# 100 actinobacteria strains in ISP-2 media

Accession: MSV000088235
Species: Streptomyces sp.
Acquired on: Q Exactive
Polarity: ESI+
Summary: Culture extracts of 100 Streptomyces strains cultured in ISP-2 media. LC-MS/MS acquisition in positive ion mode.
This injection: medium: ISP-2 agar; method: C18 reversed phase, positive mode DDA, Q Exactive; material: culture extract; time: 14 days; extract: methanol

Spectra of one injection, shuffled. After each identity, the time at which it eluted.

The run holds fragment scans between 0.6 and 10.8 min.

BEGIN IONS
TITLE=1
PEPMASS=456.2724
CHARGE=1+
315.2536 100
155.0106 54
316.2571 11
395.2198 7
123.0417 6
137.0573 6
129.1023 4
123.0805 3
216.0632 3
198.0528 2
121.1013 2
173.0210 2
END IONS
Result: Composition C20H43NO8P+; not identified further. Class: Glycerophospholipids. RT 6.3 min.
Peak formulas, by exact mass: m/z 395.2198 C18H36O7P+ loss of C2H7NO; m/z 315.2536 C18H35O4+; m/z 155.0106 C3H8O5P+

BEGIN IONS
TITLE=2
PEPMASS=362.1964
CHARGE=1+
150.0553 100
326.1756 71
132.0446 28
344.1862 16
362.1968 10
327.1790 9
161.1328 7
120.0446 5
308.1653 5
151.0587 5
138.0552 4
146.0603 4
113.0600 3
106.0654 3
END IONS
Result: C20H28NO5+; most likely C20H27NO5 as [M+H]+. No structure assigned. RT 5.9 min.
Peak formulas, by exact mass: m/z 362.1968 C20H28NO5+ (precursor); m/z 344.1862 C20H26NO4+ loss of H2O; m/z 326.1756 C20H24NO3+ loss of 2 H2O; m/z 308.1653 C20H22NO2+ loss of 3 H2O; m/z 161.1328 C12H17+; m/z 150.0553 C8H8NO2+; m/z 138.0552 C7H8NO2+; m/z 132.0446 C8H6NO+; m/z 120.0446 C7H6NO+

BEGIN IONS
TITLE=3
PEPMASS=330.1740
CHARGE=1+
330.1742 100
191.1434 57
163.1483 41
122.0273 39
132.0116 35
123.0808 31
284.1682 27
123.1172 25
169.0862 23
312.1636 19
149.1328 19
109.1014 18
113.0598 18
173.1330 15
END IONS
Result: Composition C16H28NO4S+; not identified further. RT 6.2 min.
Peak formulas, by exact mass: m/z 330.1742 C16H28NO4S+ (precursor); m/z 312.1636 C16H26NO3S+ loss of H2O; m/z 284.1682 C15H26NO2S+ loss of CH2O2; m/z 191.1434 C13H19O+; m/z 173.1330 C13H17+; m/z 169.0862 C9H13O3+; m/z 163.1483 C12H19+; m/z 149.1328 C11H17+; m/z 132.0116 C4H6NO2S+; m/z 123.1172 C9H15+; m/z 123.0808 C8H11O+; m/z 122.0273 C3H8NO2S+; m/z 113.0598 C6H9O2+; m/z 109.1014 C8H13+

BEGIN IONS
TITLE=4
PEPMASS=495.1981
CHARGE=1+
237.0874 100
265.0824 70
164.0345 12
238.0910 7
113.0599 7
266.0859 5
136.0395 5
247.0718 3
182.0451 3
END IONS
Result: Composition C23H31N2O10+; not identified further. Class: Benzene and substituted derivatives. RT 5.5 min.
Peak formulas, by exact mass: m/z 265.0824 C12H13N2O5+; m/z 237.0874 C11H13N2O4+; m/z 164.0345 C8H6NO3+; m/z 136.0395 C7H6NO2+; m/z 113.0599 C6H9O2+

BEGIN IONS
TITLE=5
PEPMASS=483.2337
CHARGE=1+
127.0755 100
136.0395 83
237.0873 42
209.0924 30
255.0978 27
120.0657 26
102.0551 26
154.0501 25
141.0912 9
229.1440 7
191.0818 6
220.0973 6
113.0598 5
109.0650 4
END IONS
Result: Composition C23H35N2O9+; not identified further. Class: Carboxylic acids and derivatives. RT 5.4 min.
Peak formulas, by exact mass: m/z 255.0978 C11H15N2O5+; m/z 237.0873 C11H13N2O4+; m/z 229.1440 C12H21O4+; m/z 220.0973 C12H14NO3+; m/z 209.0924 C10H13N2O3+; m/z 191.0818 C10H11N2O2+; m/z 154.0501 C7H8NO3+; m/z 141.0912 C8H13O2+; m/z 136.0395 C7H6NO2+; m/z 127.0755 C7H11O2+; m/z 120.0657 C4H10NO3+; m/z 113.0598 C6H9O2+; m/z 109.0650 C7H9O+; m/z 102.0551 C4H8NO2+

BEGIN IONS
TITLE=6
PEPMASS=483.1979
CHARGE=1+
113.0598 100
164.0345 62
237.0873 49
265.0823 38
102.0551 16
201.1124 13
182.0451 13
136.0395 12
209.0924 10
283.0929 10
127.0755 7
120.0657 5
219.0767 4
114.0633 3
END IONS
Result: C22H31N2O10+; most likely C22H30N2O10 as [M+H]+. No structure assigned. RT 5.0 min.
Peak formulas, by exact mass: m/z 283.0929 C12H15N2O6+; m/z 265.0823 C12H13N2O5+; m/z 237.0873 C11H13N2O4+; m/z 219.0767 C11H11N2O3+; m/z 209.0924 C10H13N2O3+; m/z 201.1124 C10H17O4+; m/z 182.0451 C8H8NO4+; m/z 164.0345 C8H6NO3+; m/z 136.0395 C7H6NO2+; m/z 127.0755 C7H11O2+; m/z 120.0657 C4H10NO3+; m/z 113.0598 C6H9O2+; m/z 102.0551 C4H8NO2+

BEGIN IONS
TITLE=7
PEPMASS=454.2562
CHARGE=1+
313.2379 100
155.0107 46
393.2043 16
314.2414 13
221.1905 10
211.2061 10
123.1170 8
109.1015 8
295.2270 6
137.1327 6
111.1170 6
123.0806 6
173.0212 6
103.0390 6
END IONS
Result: Composition C20H41NO8P+; not identified further. Class: Glycerophospholipids. RT 6.0 min.
Peak formulas, by exact mass: m/z 393.2043 C18H34O7P+ loss of C2H7NO; m/z 313.2379 C18H33O4+; m/z 295.2270 C18H31O3+; m/z 221.1905 C15H25O+; m/z 211.2061 C14H27O+; m/z 173.0212 C3H10O6P+; m/z 155.0107 C3H8O5P+; m/z 137.1327 C10H17+; m/z 123.1170 C9H15+; m/z 123.0806 C8H11O+; m/z 111.1170 C8H15+; m/z 109.1015 C8H13+; m/z 103.0390 C4H7O3+

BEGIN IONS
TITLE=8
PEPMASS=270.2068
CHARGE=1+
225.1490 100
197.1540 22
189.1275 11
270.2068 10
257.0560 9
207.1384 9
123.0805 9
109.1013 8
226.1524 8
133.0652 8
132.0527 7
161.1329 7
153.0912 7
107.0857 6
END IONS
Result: Composition C15H28NO3+; not identified further. RT 4.8 min.
Peak formulas, by exact mass: m/z 270.2068 C15H28NO3+ (precursor); m/z 225.1490 C13H21O3+ loss of C2H7N; m/z 207.1384 C13H19O2+ loss of C2H9NO; m/z 197.1540 C12H21O2+ loss of C3H7NO; m/z 189.1275 C13H17O+ loss of C2H11NO2; m/z 161.1329 C12H17+; m/z 153.0912 C9H13O2+; m/z 133.0652 C9H9O+; m/z 123.0805 C8H11O+; m/z 109.1013 C8H13+; m/z 107.0857 C8H11+

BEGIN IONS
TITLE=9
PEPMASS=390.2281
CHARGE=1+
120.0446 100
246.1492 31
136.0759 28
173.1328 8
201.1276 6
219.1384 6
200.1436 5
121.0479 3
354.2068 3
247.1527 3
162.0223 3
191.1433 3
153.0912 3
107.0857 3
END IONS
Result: Composition C22H32NO5+; not identified further. RT 4.6 min.
Peak formulas, by exact mass: m/z 246.1492 C15H20NO2+; m/z 219.1384 C14H19O2+; m/z 201.1276 C14H17O+; m/z 200.1436 C14H18N+; m/z 173.1328 C13H17+; m/z 136.0759 C8H10NO+; m/z 120.0446 C7H6NO+

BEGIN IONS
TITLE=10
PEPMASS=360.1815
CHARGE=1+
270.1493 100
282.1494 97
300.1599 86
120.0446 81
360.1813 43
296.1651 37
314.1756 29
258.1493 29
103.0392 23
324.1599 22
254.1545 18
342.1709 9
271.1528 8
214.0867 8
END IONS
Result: C20H26NO5+; most likely C20H25NO5 as [M+H]+. No structure assigned. RT 5.0 min.
Peak formulas, by exact mass: m/z 360.1813 C20H26NO5+ (precursor); m/z 342.1709 C20H24NO4+ loss of H2O; m/z 324.1599 C20H22NO3+ loss of 2 H2O; m/z 314.1756 C19H24NO3+ loss of CH2O2; m/z 300.1599 C18H22NO3+ loss of C2H4O2; m/z 296.1651 C19H22NO2+ loss of CH2O2 + H2O; m/z 282.1494 C18H20NO2+ loss of C2H6O3; m/z 270.1493 C17H20NO2+ loss of C3H6O3; m/z 258.1493 C16H20NO2+; m/z 254.1545 C17H20NO+; m/z 214.0867 C13H12NO2+; m/z 120.0446 C7H6NO+; m/z 103.0392 C4H7O3+

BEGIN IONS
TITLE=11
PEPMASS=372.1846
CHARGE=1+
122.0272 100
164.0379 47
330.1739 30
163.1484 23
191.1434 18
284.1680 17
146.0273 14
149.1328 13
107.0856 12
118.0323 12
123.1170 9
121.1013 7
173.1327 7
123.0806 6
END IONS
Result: C18H30NO5S+; most likely C18H29NO5S as [M+H]+. No structure assigned. Class: Carboxylic acids and derivatives. RT 6.2 min.
Peak formulas, by exact mass: m/z 330.1739 C16H28NO4S+ loss of C2H2O; m/z 284.1680 C15H26NO2S+ loss of C3H4O3; m/z 191.1434 C13H19O+; m/z 173.1327 C13H17+; m/z 164.0379 C5H10NO3S+; m/z 163.1484 C12H19+; m/z 149.1328 C11H17+; m/z 146.0273 C5H8NO2S+; m/z 123.1170 C9H15+; m/z 123.0806 C8H11O+; m/z 122.0272 C3H8NO2S+; m/z 121.1013 C9H13+; m/z 118.0323 C4H8NOS+; m/z 107.0856 C8H11+

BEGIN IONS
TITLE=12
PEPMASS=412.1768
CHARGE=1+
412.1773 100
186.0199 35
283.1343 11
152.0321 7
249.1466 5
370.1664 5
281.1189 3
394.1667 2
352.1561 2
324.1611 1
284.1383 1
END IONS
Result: C18H31NNaO6S+; most likely C18H31NO6S as [M+Na]+. No structure assigned. RT 6.2 min.
Peak formulas, by exact mass: m/z 412.1773 C18H31NNaO6S+ (precursor); m/z 394.1667 C18H29NNaO5S+ loss of H2O; m/z 370.1664 C16H29NNaO5S+ loss of C2H2O; m/z 352.1561 C16H27NNaO4S+ loss of C2H4O2; m/z 283.1343 C13H24NaO3S+; m/z 281.1189 C13H22NaO3S+; m/z 249.1466 C13H22NaO3+; m/z 186.0199 C5H9NNaO3S+; m/z 152.0321 C5H7NNaO3+

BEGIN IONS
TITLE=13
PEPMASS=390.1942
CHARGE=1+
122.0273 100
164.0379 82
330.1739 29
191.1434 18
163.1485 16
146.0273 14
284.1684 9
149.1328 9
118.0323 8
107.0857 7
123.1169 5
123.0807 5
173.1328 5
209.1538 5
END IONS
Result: C18H32NO6S+; most likely C18H31NO6S as [M+H]+. No structure assigned. RT 6.3 min.
Peak formulas, by exact mass: m/z 330.1739 C16H28NO4S+ loss of C2H4O2; m/z 284.1684 C15H26NO2S+; m/z 209.1538 C13H21O2+; m/z 191.1434 C13H19O+; m/z 173.1328 C13H17+; m/z 164.0379 C5H10NO3S+; m/z 163.1485 C12H19+; m/z 149.1328 C11H17+; m/z 146.0273 C5H8NO2S+; m/z 123.1169 C9H15+; m/z 123.0807 C8H11O+; m/z 122.0273 C3H8NO2S+; m/z 118.0323 C4H8NOS+; m/z 107.0857 C8H11+

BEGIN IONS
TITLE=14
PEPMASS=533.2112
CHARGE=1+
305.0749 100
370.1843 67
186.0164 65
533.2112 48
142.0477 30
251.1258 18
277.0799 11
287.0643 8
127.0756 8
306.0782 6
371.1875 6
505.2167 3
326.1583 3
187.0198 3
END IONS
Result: Composition C24H34N2NaO10+; not identified further. Class: Benzene and substituted derivatives. RT 5.8 min.
Peak formulas, by exact mass: m/z 533.2112 C24H34N2NaO10+ (precursor); m/z 370.1843 C16H29NNaO7+; m/z 305.0749 C12H14N2NaO6+; m/z 287.0643 C12H12N2NaO5+; m/z 277.0799 C11H14N2NaO5+; m/z 251.1258 C12H20NaO4+; m/z 186.0164 C8H5NNaO3+; m/z 142.0477 C4H9NNaO3+; m/z 127.0756 C7H11O2+

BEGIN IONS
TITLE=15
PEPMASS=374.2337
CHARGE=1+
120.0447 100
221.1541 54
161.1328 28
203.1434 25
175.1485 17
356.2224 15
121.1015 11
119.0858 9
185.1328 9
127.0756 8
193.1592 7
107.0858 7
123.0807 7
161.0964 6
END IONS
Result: Ion formula probably C22H32NO4+. RT 4.6 min.
Peak formulas, by exact mass: m/z 356.2224 C22H30NO3+ loss of H2O; m/z 221.1541 C14H21O2+; m/z 203.1434 C14H19O+; m/z 193.1592 C13H21O+; m/z 185.1328 C14H17+; m/z 175.1485 C13H19+; m/z 161.1328 C12H17+; m/z 161.0964 C11H13O+; m/z 127.0756 C7H11O2+; m/z 123.0807 C8H11O+; m/z 121.1015 C9H13+; m/z 120.0447 C7H6NO+; m/z 119.0858 C9H11+; m/z 107.0858 C8H11+

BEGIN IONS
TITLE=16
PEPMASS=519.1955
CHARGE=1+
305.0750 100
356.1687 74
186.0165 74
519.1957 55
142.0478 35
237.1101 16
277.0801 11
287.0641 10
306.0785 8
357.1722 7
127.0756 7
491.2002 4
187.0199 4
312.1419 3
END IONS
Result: C23H32N2NaO10+; most likely C23H32N2O10 as [M+Na]+. No structure assigned. RT 5.4 min.
Peak formulas, by exact mass: m/z 519.1957 C23H32N2NaO10+ (precursor); m/z 356.1687 C15H27NNaO7+; m/z 305.0750 C12H14N2NaO6+; m/z 287.0641 C12H12N2NaO5+; m/z 277.0801 C11H14N2NaO5+; m/z 237.1101 C11H18NaO4+; m/z 186.0165 C8H5NNaO3+; m/z 142.0478 C4H9NNaO3+; m/z 127.0756 C7H11O2+

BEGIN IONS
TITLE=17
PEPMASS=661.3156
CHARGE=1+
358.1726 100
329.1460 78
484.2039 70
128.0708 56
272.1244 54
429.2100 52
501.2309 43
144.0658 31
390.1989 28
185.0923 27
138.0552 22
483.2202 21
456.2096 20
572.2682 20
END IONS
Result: C26H45N8O12+; most likely C26H44N8O12 as [M+H]+. No structure assigned. Class: Carboxylic acids and derivatives. RT 6.1 min.
Peak formulas, by exact mass: m/z 572.2682 C23H38N7O10+ loss of C3H7NO2; m/z 501.2309 C20H33N6O9+; m/z 484.2039 C20H30N5O9+; m/z 429.2100 C17H29N6O7+; m/z 390.1989 C15H28N5O7+; m/z 358.1726 C14H24N5O6+; m/z 329.1460 C13H21N4O6+; m/z 272.1244 C11H18N3O5+; m/z 185.0923 C8H13N2O3+; m/z 144.0658 C6H10NO3+; m/z 138.0552 C7H8NO2+; m/z 128.0708 C6H10NO2+

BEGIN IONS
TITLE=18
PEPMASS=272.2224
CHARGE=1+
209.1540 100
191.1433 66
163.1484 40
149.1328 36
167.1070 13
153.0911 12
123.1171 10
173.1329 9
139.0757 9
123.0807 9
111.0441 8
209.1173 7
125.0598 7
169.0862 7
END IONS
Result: C15H30NO3+; most likely C15H26O3 as [M+NH4]+. No structure assigned. RT 4.6 min.
Peak formulas, by exact mass: m/z 209.1540 C13H21O2+ loss of C2H9NO; m/z 191.1433 C13H19O+ loss of C2H11NO2; m/z 173.1329 C13H17+ loss of C2H13NO3; m/z 163.1484 C12H19+; m/z 149.1328 C11H17+; m/z 139.0757 C8H11O2+; m/z 125.0598 C7H9O2+; m/z 123.1171 C9H15+; m/z 123.0807 C8H11O+; m/z 111.0441 C6H7O2+

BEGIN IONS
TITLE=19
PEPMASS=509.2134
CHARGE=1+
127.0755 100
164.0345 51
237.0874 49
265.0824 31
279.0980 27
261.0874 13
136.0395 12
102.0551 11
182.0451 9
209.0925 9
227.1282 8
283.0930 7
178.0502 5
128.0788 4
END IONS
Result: C24H33N2O10+; most likely C24H32N2O10 as [M+H]+. No structure assigned. Class: Benzene and substituted derivatives. RT 5.5 min.
Peak formulas, by exact mass: m/z 283.0930 C12H15N2O6+; m/z 279.0980 C13H15N2O5+; m/z 265.0824 C12H13N2O5+; m/z 261.0874 C13H13N2O4+; m/z 237.0874 C11H13N2O4+; m/z 227.1282 C12H19O4+; m/z 209.0925 C10H13N2O3+; m/z 182.0451 C8H8NO4+; m/z 178.0502 C9H8NO3+; m/z 164.0345 C8H6NO3+; m/z 136.0395 C7H6NO2+; m/z 127.0755 C7H11O2+; m/z 102.0551 C4H8NO2+

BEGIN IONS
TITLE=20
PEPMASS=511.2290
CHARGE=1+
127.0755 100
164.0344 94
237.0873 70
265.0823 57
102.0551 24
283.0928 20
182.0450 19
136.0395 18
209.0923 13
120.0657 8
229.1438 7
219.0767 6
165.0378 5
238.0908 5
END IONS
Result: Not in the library, but it fragments like 2-ethyl-4-[(z)-2-[(3-formamido-2-hydroxybenzoyl)amino]but-2-enoyl]oxy-3-(2-methylbutanoyloxy)pentanoic acid (CC=C(NC(=O)c1cccc(NC=O)c1O)C(=O)OC(C)C(OC(=O)C(C)CC)C(CC)C(=O)O) offset by +18.0106 = +H2O. Ion formula C24H35N2O10+. Probably water added: a hydrated form, or a less dehydrated ion of the same compound; the site is not known. The link is tentative. RT 5.9 min.
Peak formulas, by exact mass: m/z 283.0928 C12H15N2O6+; m/z 265.0823 C12H13N2O5+; m/z 237.0873 C11H13N2O4+; m/z 229.1438 C12H21O4+; m/z 219.0767 C11H11N2O3+; m/z 182.0450 C8H8NO4+; m/z 164.0344 C8H6NO3+; m/z 136.0395 C7H6NO2+; m/z 127.0755 C7H11O2+

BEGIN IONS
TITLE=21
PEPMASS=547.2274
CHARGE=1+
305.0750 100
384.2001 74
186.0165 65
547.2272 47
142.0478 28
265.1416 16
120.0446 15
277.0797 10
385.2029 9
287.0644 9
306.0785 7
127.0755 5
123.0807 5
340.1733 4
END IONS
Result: C25H36N2NaO10+; most likely C25H36N2O10 as [M+Na]+. No structure assigned. This ion alone may not settle the call. RT 6.2 min.
Peak formulas, by exact mass: m/z 547.2272 C25H36N2NaO10+ (precursor); m/z 384.2001 C17H31NNaO7+; m/z 340.1733 C15H27NNaO6+; m/z 305.0750 C12H14N2NaO6+; m/z 287.0644 C12H12N2NaO5+; m/z 277.0797 C11H14N2NaO5+; m/z 265.1416 C13H22NaO4+; m/z 186.0165 C8H5NNaO3+; m/z 142.0478 C4H9NNaO3+; m/z 127.0755 C7H11O2+; m/z 123.0807 C8H11O+; m/z 120.0446 C7H6NO+

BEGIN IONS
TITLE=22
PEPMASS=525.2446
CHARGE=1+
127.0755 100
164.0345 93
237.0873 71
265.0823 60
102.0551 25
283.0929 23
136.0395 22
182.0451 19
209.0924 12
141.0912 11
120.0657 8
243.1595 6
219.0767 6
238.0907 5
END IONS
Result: Composition C25H37N2O10+; not identified further. RT 6.3 min.
Peak formulas, by exact mass: m/z 283.0929 C12H15N2O6+; m/z 265.0823 C12H13N2O5+; m/z 243.1595 C13H23O4+; m/z 237.0873 C11H13N2O4+; m/z 219.0767 C11H11N2O3+; m/z 209.0924 C10H13N2O3+; m/z 182.0451 C8H8NO4+; m/z 164.0345 C8H6NO3+; m/z 141.0912 C8H13O2+; m/z 136.0395 C7H6NO2+; m/z 127.0755 C7H11O2+; m/z 120.0657 C4H10NO3+; m/z 102.0551 C4H8NO2+

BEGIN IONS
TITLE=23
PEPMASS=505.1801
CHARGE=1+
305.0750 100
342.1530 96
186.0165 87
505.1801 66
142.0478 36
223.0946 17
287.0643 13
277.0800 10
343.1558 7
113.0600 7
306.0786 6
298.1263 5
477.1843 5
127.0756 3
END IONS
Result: C22H30N2NaO10+; most likely C22H30N2O10 as [M+Na]+. No structure assigned. RT 5.0 min.
Peak formulas, by exact mass: m/z 505.1801 C22H30N2NaO10+ (precursor); m/z 477.1843 C21H30N2NaO9+ loss of CO; m/z 342.1530 C14H25NNaO7+; m/z 305.0750 C12H14N2NaO6+; m/z 298.1263 C12H21NNaO6+; m/z 287.0643 C12H12N2NaO5+; m/z 277.0800 C11H14N2NaO5+; m/z 223.0946 C10H16NaO4+; m/z 186.0165 C8H5NNaO3+; m/z 142.0478 C4H9NNaO3+; m/z 113.0600 C6H9O2+

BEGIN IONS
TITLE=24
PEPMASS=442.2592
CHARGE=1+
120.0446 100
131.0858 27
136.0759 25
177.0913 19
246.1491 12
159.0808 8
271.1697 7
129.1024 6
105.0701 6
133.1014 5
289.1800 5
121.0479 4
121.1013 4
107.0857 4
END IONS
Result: Composition C26H36NO5+; not identified further. RT 5.6 min.
Peak formulas, by exact mass: m/z 289.1800 C18H25O3+; m/z 271.1697 C18H23O2+; m/z 246.1491 C15H20NO2+; m/z 177.0913 C11H13O2+; m/z 159.0808 C11H11O+; m/z 136.0759 C8H10NO+; m/z 133.1014 C10H13+; m/z 131.0858 C10H11+; m/z 121.1013 C9H13+; m/z 120.0446 C7H6NO+; m/z 105.0701 C8H9+

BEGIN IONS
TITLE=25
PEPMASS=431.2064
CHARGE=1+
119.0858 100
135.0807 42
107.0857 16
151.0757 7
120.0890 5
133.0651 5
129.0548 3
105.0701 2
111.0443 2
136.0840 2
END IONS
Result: Ion formula probably C24H31O7+. RT 4.9 min.
Peak formulas, by exact mass: m/z 151.0757 C9H11O2+; m/z 135.0807 C9H11O+; m/z 133.0651 C9H9O+; m/z 119.0858 C9H11+; m/z 107.0857 C8H11+

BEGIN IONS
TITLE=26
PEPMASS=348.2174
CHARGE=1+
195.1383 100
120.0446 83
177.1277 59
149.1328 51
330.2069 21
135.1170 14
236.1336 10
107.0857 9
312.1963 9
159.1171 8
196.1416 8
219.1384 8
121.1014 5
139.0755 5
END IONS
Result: C20H30NO4+; most likely C20H29NO4 as [M+H]+. No structure assigned. RT 4.8 min.
Peak formulas, by exact mass: m/z 330.2069 C20H28NO3+ loss of H2O; m/z 312.1963 C20H26NO2+ loss of 2 H2O; m/z 219.1384 C14H19O2+; m/z 195.1383 C12H19O2+; m/z 177.1277 C12H17O+; m/z 159.1171 C12H15+; m/z 149.1328 C11H17+; m/z 139.0755 C8H11O2+; m/z 135.1170 C10H15+; m/z 121.1014 C9H13+; m/z 120.0446 C7H6NO+; m/z 107.0857 C8H11+

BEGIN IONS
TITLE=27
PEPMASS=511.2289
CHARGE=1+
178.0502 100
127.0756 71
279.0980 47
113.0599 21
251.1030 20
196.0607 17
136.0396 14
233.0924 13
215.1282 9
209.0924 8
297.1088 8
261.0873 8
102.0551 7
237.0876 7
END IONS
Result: C24H35N2O10+; most likely C24H34N2O10 as [M+H]+. No structure assigned. RT 5.4 min.
Peak formulas, by exact mass: m/z 297.1088 C13H17N2O6+; m/z 279.0980 C13H15N2O5+; m/z 261.0873 C13H13N2O4+; m/z 251.1030 C12H15N2O4+; m/z 237.0876 C11H13N2O4+; m/z 233.0924 C12H13N2O3+; m/z 215.1282 C11H19O4+; m/z 209.0924 C10H13N2O3+; m/z 196.0607 C9H10NO4+; m/z 178.0502 C9H8NO3+; m/z 136.0396 C7H6NO2+; m/z 127.0756 C7H11O2+; m/z 113.0599 C6H9O2+; m/z 102.0551 C4H8NO2+

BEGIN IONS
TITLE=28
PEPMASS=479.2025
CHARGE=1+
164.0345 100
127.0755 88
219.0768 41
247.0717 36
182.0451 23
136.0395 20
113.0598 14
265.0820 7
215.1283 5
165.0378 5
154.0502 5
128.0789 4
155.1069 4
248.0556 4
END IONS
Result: C23H31N2O9+; most likely C23H30N2O9 as [M+H]+. No structure assigned. RT 5.8 min.
Peak formulas, by exact mass: m/z 265.0820 C12H13N2O5+; m/z 247.0717 C12H11N2O4+; m/z 219.0768 C11H11N2O3+; m/z 215.1283 C11H19O4+; m/z 182.0451 C8H8NO4+; m/z 164.0345 C8H6NO3+; m/z 154.0502 C7H8NO3+; m/z 136.0395 C7H6NO2+; m/z 127.0755 C7H11O2+; m/z 113.0598 C6H9O2+

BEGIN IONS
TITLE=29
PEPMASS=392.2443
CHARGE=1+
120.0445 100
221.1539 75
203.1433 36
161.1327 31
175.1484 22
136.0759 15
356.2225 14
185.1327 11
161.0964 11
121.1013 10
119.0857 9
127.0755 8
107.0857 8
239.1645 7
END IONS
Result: C22H34NO5+; most likely C22H33NO5 as [M+H]+. No structure assigned. RT 4.6 min.
Peak formulas, by exact mass: m/z 356.2225 C22H30NO3+ loss of 2 H2O; m/z 239.1645 C14H23O3+; m/z 221.1539 C14H21O2+; m/z 203.1433 C14H19O+; m/z 185.1327 C14H17+; m/z 175.1484 C13H19+; m/z 161.1327 C12H17+; m/z 161.0964 C11H13O+; m/z 136.0759 C8H10NO+; m/z 127.0755 C7H11O2+; m/z 121.1013 C9H13+; m/z 120.0445 C7H6NO+; m/z 119.0857 C9H11+; m/z 107.0857 C8H11+

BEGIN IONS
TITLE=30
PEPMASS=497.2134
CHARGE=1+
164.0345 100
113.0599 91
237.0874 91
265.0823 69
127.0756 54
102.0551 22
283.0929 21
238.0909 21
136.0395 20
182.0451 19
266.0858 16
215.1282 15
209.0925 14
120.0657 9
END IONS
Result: C23H33N2O10+; most likely C23H32N2O10 as [M+H]+. No structure assigned. Class: Benzene and substituted derivatives. RT 5.5 min.
Peak formulas, by exact mass: m/z 283.0929 C12H15N2O6+; m/z 265.0823 C12H13N2O5+; m/z 237.0874 C11H13N2O4+; m/z 215.1282 C11H19O4+; m/z 209.0925 C10H13N2O3+; m/z 182.0451 C8H8NO4+; m/z 164.0345 C8H6NO3+; m/z 136.0395 C7H6NO2+; m/z 127.0756 C7H11O2+; m/z 120.0657 C4H10NO3+; m/z 113.0599 C6H9O2+; m/z 102.0551 C4H8NO2+
